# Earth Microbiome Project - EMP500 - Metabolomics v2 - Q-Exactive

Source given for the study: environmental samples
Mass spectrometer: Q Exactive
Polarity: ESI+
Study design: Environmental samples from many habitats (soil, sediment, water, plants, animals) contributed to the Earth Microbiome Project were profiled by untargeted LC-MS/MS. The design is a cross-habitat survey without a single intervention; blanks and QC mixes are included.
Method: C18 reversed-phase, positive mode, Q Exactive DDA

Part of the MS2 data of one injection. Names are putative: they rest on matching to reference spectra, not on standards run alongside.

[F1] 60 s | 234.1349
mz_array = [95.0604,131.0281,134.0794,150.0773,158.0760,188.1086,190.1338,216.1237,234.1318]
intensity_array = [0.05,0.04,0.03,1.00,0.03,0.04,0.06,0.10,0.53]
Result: Unassigned.

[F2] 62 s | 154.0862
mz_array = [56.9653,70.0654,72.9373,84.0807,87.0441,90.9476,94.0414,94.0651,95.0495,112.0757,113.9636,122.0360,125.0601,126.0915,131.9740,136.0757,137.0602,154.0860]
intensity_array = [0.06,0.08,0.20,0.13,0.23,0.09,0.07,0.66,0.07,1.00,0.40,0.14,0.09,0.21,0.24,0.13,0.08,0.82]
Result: The ion is C8H12NO2+. (p = 1.00).
Annotated peaks: 70.0654 C4H8N+ loss of C4H4O2 | 84.0807 C5H10N+ loss of C3H2O2 | 87.0441 C4H7O2+ loss of C4H5N | 94.0651 C6H8N+ loss of C2H4O2 | 95.0495 C6H7O+ loss of C2H5NO | 112.0757 C6H10NO+ loss of C2H2O | 122.0360 C7H6O2+• | 125.0601 C7H9O2+ loss of CH3N | 126.0915 C7H12NO+ loss of CO | 136.0757 C8H10NO+ loss of H2O | 137.0602 C8H9O2+ loss of NH3 | 154.0860 C8H12NO2+ precursor

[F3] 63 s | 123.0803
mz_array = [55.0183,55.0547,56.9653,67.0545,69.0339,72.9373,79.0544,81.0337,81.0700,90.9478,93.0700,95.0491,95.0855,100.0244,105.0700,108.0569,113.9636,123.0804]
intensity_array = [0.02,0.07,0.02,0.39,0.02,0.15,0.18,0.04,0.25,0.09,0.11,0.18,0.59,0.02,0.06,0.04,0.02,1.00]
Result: The ion is C8H11O+. (p = 1.00).
Annotated peaks: 55.0183 C3H3O+ loss of C5H8 | 55.0547 C4H7+ loss of C4H4O | 67.0545 C5H7+ loss of C3H4O | 79.0544 C6H7+ loss of C2H4O | 81.0337 C5H5O+ loss of C3H6 | 81.0700 C6H9+ loss of C2H2O | 93.0700 C7H9+ loss of CH2O | 95.0491 C6H7O+ loss of C2H4 | 95.0855 C7H11+ loss of CO | 105.0700 C8H9+ loss of H2O | 123.0804 C8H11O+ precursor

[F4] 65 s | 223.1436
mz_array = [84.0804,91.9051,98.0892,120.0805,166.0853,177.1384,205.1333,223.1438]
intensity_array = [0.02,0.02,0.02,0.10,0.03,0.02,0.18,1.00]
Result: The ion is C12H19N2O2+. (p = 0.97).
Annotated peaks: 84.0804 C5H10N+ | 120.0805 C8H10N+ | 166.0853 C9H12NO2+ loss of C3H7N | 177.1384 C11H17N2+ loss of CH2O2 | 205.1333 C12H17N2O+ loss of H2O | 223.1438 C12H19N2O2+ precursor

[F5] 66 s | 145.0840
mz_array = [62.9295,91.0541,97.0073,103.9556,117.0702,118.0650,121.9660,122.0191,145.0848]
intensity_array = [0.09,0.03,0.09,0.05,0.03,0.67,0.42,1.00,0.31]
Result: Unknown.

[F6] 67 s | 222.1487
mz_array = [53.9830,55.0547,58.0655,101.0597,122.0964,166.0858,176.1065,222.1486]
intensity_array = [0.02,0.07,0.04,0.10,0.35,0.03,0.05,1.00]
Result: The ion is C13H20NO2+. (p = 1.00).
Annotated peaks: 55.0547 C4H7+ | 58.0655 C3H8N+ | 101.0597 C5H9O2+ | 122.0964 C8H12N+ | 166.0858 C9H12NO2+ loss of C4H8 | 176.1065 C11H14NO+ loss of C2H6O | 222.1486 C13H20NO2+ precursor

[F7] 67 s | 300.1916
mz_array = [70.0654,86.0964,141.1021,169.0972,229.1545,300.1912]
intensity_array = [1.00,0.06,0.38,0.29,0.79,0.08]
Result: Ion C14H26N3O4+, likely [M+H]+ of C14H25N3O4; structure open. (p = 1.00).
Annotated peaks: 70.0654 C4H8N+ | 86.0964 C5H12N+ | 141.1021 C7H13N2O+ | 169.0972 C8H13N2O2+ | 229.1545 C11H21N2O3+ loss of C3H5NO | 300.1912 C14H26N3O4+ precursor
Candidates for C14H25N3O4 [M+H]+, with the chance of each: 48% Ala-Pro-Ile, CCC(C)C(NC(=O)C1CCCN1C(=O)C(C)N)C(=O)O | 12% Ala-Pro-Leu, CC(C)CC(NC(=O)C1CCCN1C(=O)C(C)N)C(=O)O | 40% not listed

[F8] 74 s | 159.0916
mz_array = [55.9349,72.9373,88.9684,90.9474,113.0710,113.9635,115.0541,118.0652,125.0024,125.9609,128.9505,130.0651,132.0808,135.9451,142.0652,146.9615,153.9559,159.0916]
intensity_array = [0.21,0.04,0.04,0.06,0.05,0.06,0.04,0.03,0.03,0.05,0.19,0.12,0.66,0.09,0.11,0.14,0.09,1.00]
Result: The ion is C10H11N2+. (p = 0.96).
Annotated peaks: 115.0541 C9H7+ loss of CH4N2 | 118.0652 C8H8N+ loss of C2H3N | 130.0651 C9H8N+ loss of CH3N | 132.0808 C9H10N+ loss of HCN | 142.0652 C10H8N+ loss of NH3 | 159.0916 C10H11N2+ precursor

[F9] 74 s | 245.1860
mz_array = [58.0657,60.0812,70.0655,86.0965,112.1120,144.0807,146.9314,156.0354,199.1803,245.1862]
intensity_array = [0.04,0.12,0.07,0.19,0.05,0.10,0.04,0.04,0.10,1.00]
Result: The ion is C12H25N2O3+. Class: Carboxylic acids and derivatives. (p = 0.99).
Annotated peaks: 58.0657 C3H8N+ | 60.0812 C3H10N+ | 70.0655 C4H8N+ | 86.0965 C5H12N+ | 112.1120 C7H14N+ | 199.1803 C11H23N2O+ loss of CH2O2 | 245.1862 C12H25N2O3+ precursor

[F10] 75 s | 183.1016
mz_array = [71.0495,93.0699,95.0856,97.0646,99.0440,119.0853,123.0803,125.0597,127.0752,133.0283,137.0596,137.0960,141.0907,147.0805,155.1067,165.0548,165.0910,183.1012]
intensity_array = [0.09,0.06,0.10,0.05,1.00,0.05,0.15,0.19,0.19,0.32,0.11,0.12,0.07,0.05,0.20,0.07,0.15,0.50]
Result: The ion is C10H15O3+. (p = 1.00).
Annotated peaks: 71.0495 C4H7O+ | 93.0699 C7H9+ loss of C3H6O3 | 95.0856 C7H11+ loss of C3H4O3 | 97.0646 C6H9O+ loss of C4H6O2 | 99.0440 C5H7O2+ loss of C5H8O | 119.0853 C9H11+ loss of CH2O2 + H2O | 123.0803 C8H11O+ loss of C2H4O2 | 125.0597 C7H9O2+ loss of C3H6O | 127.0752 C7H11O2+ loss of C3H4O | 137.0596 C8H9O2+ loss of C2H6O | 137.0960 C9H13O+ loss of CH2O2 | 141.0907 C8H13O2+ loss of C2H2O | 147.0805 C10H11O+ loss of 2 H2O | 155.1067 C9H15O2+ loss of CO | 165.0910 C10H13O2+ loss of H2O | 183.1012 C10H15O3+ precursor

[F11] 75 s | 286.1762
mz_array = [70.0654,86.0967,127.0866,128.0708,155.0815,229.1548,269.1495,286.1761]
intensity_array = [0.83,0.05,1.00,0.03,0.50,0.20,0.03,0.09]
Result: Ion C13H24N3O4+, likely [M+H]+ of C13H23N3O4; structure open. Class: Polypeptides. (p = 1.00).
Annotated peaks: 70.0654 C4H8N+ | 86.0967 C5H12N+ | 127.0866 C6H11N2O+ | 155.0815 C7H11N2O2+ | 229.1548 C11H21N2O3+ loss of C2H3NO | 286.1761 C13H24N3O4+ precursor

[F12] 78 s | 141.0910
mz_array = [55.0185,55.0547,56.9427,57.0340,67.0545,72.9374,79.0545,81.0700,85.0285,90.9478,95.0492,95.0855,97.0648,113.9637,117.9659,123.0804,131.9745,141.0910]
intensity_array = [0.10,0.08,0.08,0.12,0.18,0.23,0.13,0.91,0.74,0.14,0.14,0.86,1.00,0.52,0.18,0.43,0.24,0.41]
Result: The ion is C8H13O2+. (p = 1.00).
Annotated peaks: 55.0185 C3H3O+ loss of C5H10O | 55.0547 C4H7+ loss of C4H6O2 | 57.0340 C3H5O+ loss of C5H8O | 67.0545 C5H7+ loss of C3H6O2 | 79.0545 C6H7+ loss of C2H6O2 | 81.0700 C6H9+ loss of C2H4O2 | 85.0285 C4H5O2+ loss of C4H8 | 95.0492 C6H7O+ loss of C2H6O | 95.0855 C7H11+ loss of CH2O2 | 97.0648 C6H9O+ loss of C2H4O | 123.0804 C8H11O+ loss of H2O | 141.0910 C8H13O2+ precursor

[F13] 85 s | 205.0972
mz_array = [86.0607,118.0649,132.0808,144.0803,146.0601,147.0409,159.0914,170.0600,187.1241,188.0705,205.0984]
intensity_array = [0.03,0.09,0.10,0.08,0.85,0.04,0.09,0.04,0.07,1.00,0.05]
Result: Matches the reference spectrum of Tryptophan. Formula C11H12N2O2, ion [M+H]+, structure NC(Cc1c[nH]c2ccccc12)C(=O)O. The spectrum does not separate it from O=C(O)CNCc1c[nH]c2ccccc12. Class: Organoheterocyclic compounds / Indoles and derivatives.
Annotated peaks: 118.0649 C8H8N+ loss of C3H5NO2 | 132.0808 C9H10N+ loss of C2H3NO2 | 144.0803 C10H10N+ loss of CH3NO2 | 146.0601 C9H8NO+ loss of C2H5NO | 159.0914 C10H11N2+ loss of CH2O2 | 170.0600 C11H8NO+ loss of H2O + NH3 | 188.0705 C11H10NO2+ loss of NH3 | 205.0984 C11H13N2O2+ precursor

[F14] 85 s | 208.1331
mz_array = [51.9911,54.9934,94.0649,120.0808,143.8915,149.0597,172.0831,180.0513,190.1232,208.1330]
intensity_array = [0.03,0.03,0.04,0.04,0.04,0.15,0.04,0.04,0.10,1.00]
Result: The ion is C12H18NO2+. (p = 0.95).
Annotated peaks: 94.0649 C6H8N+ | 120.0808 C8H10N+ loss of C4H8O2 | 149.0597 C9H9O2+ loss of C3H9N | 190.1232 C12H16NO+ loss of H2O | 208.1330 C12H18NO2+ precursor

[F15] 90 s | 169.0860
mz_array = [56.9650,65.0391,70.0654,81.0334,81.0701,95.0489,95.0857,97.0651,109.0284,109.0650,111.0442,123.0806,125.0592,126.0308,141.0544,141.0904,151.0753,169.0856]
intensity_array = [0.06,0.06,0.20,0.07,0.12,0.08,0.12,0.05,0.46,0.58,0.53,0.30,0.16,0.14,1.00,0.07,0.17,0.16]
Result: Formula C9H12O3 ([M+H]+), rings plus double bonds: 4. No structure assigned.
Annotated peaks: 65.0391 C5H5+ | 81.0334 C5H5O+ loss of C4H8O2 | 81.0701 C6H9+ loss of C3H4O3 | 95.0489 C6H7O+ loss of C3H6O2 | 95.0857 C7H11+ loss of C2H2O3 | 97.0651 C6H9O+ loss of C3H4O2 | 109.0284 C6H5O2+ loss of C3H8O | 109.0650 C7H9O+ loss of C2H4O2 | 111.0442 C6H7O2+ loss of C3H6O | 123.0806 C8H11O+ loss of CH2O2 | 125.0592 C7H9O2+ loss of C2H4O | 126.0308 C6H6O3+• | 141.0544 C7H9O3+ loss of C2H4 | 141.0904 C8H13O2+ loss of CO | 151.0753 C9H11O2+ loss of H2O | 169.0856 C9H13O3+ precursor

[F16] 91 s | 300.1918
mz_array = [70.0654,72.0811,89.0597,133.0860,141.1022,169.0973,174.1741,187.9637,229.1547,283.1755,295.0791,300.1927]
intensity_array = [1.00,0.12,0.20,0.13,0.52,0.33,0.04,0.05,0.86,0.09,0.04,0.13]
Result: Ion C14H26N3O4+, likely [M+H]+ of C14H25N3O4; structure open. (p = 0.97).
Annotated peaks: 70.0654 C4H8N+ | 72.0811 C4H10N+ | 141.1022 C7H13N2O+ | 169.0973 C8H13N2O2+ | 229.1547 C11H21N2O3+ loss of C3H5NO | 300.1927 C14H26N3O4+ precursor
Candidates for C14H25N3O4 [M+H]+, with the chance of each: 48% Ala-Pro-Ile, CCC(C)C(NC(=O)C1CCCN1C(=O)C(C)N)C(=O)O | 12% Ala-Pro-Leu, CC(C)CC(NC(=O)C1CCCN1C(=O)C(C)N)C(=O)O | 40% not listed

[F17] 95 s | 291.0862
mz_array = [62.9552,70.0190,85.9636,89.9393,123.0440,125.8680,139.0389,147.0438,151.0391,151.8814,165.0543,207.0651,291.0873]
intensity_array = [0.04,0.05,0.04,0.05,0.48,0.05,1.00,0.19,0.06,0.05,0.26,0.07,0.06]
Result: Level 2: epicatechin | C15H14O6 | [M+H]+ | c1cc(O)c(O)cc1C1Oc2cc(O)cc(O)c2CC1O Ambiguous: 3`,4,4`,5,7-Pentahydroxyflavan (Oc1cc(O)c2c(c1)OC(c1ccc(O)c(O)c1)CC2O) fits too. Belongs to Phenylpropanoids and polyketides > Flavonoids.
Annotated peaks: 123.0440 C7H7O2+ | 139.0389 C7H7O3+ | 147.0438 C9H7O2+ | 151.0391 C8H7O3+ | 165.0543 C9H9O3+ | 207.0651 C11H11O4+ loss of C4H4O2 | 291.0873 C15H15O6+ precursor

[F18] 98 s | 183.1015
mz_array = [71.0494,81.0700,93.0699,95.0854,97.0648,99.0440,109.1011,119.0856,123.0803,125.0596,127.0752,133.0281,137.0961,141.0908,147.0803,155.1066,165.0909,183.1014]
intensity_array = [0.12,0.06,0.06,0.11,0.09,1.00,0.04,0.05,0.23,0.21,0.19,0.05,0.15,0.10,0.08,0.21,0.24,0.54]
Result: Ion C10H15O3+, likely [M+H]+ of C10H14O3; structure open. (p = 0.81).
Annotated peaks: 71.0494 C4H7O+ | 81.0700 C6H9+ | 93.0699 C7H9+ loss of C3H6O3 | 95.0854 C7H11+ loss of C3H4O3 | 97.0648 C6H9O+ loss of C4H6O2 | 99.0440 C5H7O2+ loss of C5H8O | 119.0856 C9H11+ loss of CH2O2 + H2O | 123.0803 C8H11O+ loss of C2H4O2 | 125.0596 C7H9O2+ loss of C3H6O | 127.0752 C7H11O2+ loss of C3H4O | 137.0961 C9H13O+ loss of CH2O2 | 141.0908 C8H13O2+ loss of C2H2O | 147.0803 C10H11O+ loss of 2 H2O | 155.1066 C9H15O2+ loss of CO | 165.0909 C10H13O2+ loss of H2O | 183.1014 C10H15O3+ precursor

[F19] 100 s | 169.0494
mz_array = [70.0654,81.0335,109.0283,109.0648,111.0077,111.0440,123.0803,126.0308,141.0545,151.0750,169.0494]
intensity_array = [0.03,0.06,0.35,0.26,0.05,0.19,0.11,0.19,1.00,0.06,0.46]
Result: The ion is C8H9O4+. (p = 1.00).
Annotated peaks: 81.0335 C5H5O+ loss of C3H4O3 | 109.0283 C6H5O2+ loss of C2H4O2 | 111.0077 C5H3O3+ loss of C3H6O | 111.0440 C6H7O2+ loss of C2H2O2 | 126.0308 C6H6O3+• | 141.0545 C7H9O3+ loss of CO | 169.0494 C8H9O4+ precursor

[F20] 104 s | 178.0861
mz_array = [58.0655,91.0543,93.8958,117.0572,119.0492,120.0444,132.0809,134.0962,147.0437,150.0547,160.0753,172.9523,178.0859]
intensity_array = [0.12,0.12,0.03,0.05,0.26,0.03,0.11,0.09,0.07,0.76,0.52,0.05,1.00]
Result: The ion is C10H12NO2+. (p = 0.99).
Annotated peaks: 58.0655 C3H8N+ | 91.0543 C7H7+ loss of C3H5NO2 | 119.0492 C8H7O+ loss of C2H5NO | 120.0444 C7H6NO+ loss of C3H6O | 132.0809 C9H10N+ loss of CH2O2 | 134.0962 C9H12N+ loss of CO2 | 147.0437 C9H7O2+ loss of CH5N | 150.0547 C8H8NO2+ loss of C2H4 | 160.0753 C10H10NO+ loss of H2O | 178.0859 C10H12NO2+ precursor

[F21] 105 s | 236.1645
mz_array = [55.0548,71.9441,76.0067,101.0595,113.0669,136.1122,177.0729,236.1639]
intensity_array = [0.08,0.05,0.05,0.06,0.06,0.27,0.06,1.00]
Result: The ion is C14H22NO2+. (p = 1.00).
Annotated peaks: 55.0548 C4H7+ | 101.0595 C5H9O2+ | 136.1122 C9H14N+ | 236.1639 C14H22NO2+ precursor

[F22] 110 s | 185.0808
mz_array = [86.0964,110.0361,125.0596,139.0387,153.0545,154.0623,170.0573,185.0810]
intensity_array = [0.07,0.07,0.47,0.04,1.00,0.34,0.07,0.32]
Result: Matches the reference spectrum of 3,4,5-Trimethoxyphenol. Formula C9H12O4, ion [M+H]+, structure COc1cc(O)cc(OC)c1OC. Belongs to Phenols.
Annotated peaks: 125.0596 C7H9O2+ loss of C2H4O2 | 139.0387 C7H7O3+ loss of C2H6O | 153.0545 C8H9O3+ loss of CH4O | 154.0623 C8H10O3+• | 185.0810 C9H13O4+ precursor

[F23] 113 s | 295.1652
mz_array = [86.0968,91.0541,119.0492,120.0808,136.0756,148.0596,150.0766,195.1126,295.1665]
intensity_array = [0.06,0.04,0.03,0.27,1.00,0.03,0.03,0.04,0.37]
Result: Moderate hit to H-Tyr-Leu-OH, CC(C)CC(NC(=O)C(N)Cc1ccc(O)cc1)C(=O)O; C15H22N2O4 as [M+H]+. The formula is firmer than the structure. Alternative with the same formula: H-Tyr-Ile-OH (CCC(C)C(NC(=O)C(N)Cc1ccc(O)cc1)C(=O)O). Belongs to Organic acids and derivatives > Carboxylic acids and derivatives.
Annotated peaks: 86.0968 C5H12N+ | 91.0541 C7H7+ | 119.0492 C8H7O+ | 120.0808 C8H10N+ | 136.0756 C8H10NO+ | 295.1665 C15H23N2O4+ precursor

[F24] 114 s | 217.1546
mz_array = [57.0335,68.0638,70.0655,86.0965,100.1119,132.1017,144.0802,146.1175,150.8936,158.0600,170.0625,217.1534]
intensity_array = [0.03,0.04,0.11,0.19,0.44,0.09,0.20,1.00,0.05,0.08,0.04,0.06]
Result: Ion C10H21N2O3+, likely [M+H]+ of C10H20N2O3; structure open. Class: Carboxylic acids and derivatives. (p = 0.93).
Annotated peaks: 70.0655 C4H8N+ | 86.0965 C5H12N+ | 100.1119 C6H14N+ | 132.1017 C6H14NO2+ loss of C4H7NO | 146.1175 C7H16NO2+ loss of C3H5NO | 217.1534 C10H21N2O3+ precursor

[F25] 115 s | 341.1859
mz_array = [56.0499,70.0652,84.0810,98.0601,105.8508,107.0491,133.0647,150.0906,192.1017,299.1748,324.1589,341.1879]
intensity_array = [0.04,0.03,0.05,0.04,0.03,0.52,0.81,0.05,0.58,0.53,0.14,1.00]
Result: No confident match or formula.

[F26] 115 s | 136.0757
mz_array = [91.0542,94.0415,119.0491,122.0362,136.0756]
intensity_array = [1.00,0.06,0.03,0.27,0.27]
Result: The ion is C8H10NO+. (p = 1.00).
Annotated peaks: 91.0542 C7H7+ loss of CH3NO | 136.0756 C8H10NO+ precursor

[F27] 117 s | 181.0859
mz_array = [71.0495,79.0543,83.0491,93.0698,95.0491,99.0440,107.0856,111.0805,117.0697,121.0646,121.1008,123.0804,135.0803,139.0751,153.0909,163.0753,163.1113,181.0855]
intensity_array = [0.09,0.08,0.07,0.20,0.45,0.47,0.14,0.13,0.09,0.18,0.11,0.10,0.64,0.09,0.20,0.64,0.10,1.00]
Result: The ion is C10H13O3+. (p = 1.00).
Annotated peaks: 71.0495 C4H7O+ | 79.0543 C6H7+ | 83.0491 C5H7O+ loss of C5H6O2 | 93.0698 C7H9+ loss of C3H4O3 | 95.0491 C6H7O+ loss of C4H6O2 | 99.0440 C5H7O2+ loss of C5H6O | 107.0856 C8H11+ loss of C2H2O3 | 111.0805 C7H11O+ loss of C3H2O2 | 117.0697 C9H9+ loss of CH2O2 + H2O | 121.0646 C8H9O+ loss of C2H4O2 | 123.0804 C8H11O+ loss of C2H2O2 | 135.0803 C9H11O+ loss of CH2O2 | 139.0751 C8H11O2+ loss of C2H2O | 153.0909 C9H13O2+ loss of CO | 163.0753 C10H11O2+ loss of H2O | 181.0855 C10H13O3+ precursor

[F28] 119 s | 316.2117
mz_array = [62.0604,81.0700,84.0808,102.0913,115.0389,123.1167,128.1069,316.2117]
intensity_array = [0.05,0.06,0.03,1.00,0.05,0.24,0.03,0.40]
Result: Ion C16H30NO5+, likely [M+H]+ of C16H29NO5; structure open. Class: Fatty Acyls. (p = 0.91).
Annotated peaks: 62.0604 C2H8NO+ | 81.0700 C6H9+ | 102.0913 C5H12NO+ | 115.0389 C5H7O3+ | 123.1167 C9H15+ | 316.2117 C16H30NO5+ precursor
Candidates for C16H29NO5 [M+H]+, with the chance of each: 11% COC(=O)CCC(=O)OCCN1C(C)(C)CC(O)CC1(C)C | 3% CC1(C)CC(OC(=O)CCCC(=O)O)CC(C)(C)N1CCO (in silico) | 3% COC(=O)CCC(=O)OC1CC(C)(C)N(CCO)C(C)(C)C1 (in silico) | 83% not listed

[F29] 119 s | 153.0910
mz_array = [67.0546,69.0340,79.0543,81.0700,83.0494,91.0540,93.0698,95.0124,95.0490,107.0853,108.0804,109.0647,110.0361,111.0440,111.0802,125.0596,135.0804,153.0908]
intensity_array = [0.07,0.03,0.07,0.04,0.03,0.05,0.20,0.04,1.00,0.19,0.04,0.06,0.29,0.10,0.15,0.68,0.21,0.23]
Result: The ion is C9H13O2+. (p = 1.00).
Annotated peaks: 67.0546 C5H7+ loss of C4H6O2 | 79.0543 C6H7+ loss of C3H6O2 | 91.0540 C7H7+ loss of C2H6O2 | 93.0698 C7H9+ loss of C2H4O2 | 95.0124 C5H3O2+ loss of C4H10 | 95.0490 C6H7O+ loss of C3H6O | 107.0853 C8H11+ loss of CH2O2 | 109.0647 C7H9O+ loss of C2H4O | 110.0361 C6H6O2+• | 111.0440 C6H7O2+ loss of C3H6 | 111.0802 C7H11O+ loss of C2H2O | 125.0596 C7H9O2+ loss of C2H4 | 135.0804 C9H11O+ loss of H2O | 153.0908 C9H13O2+ precursor
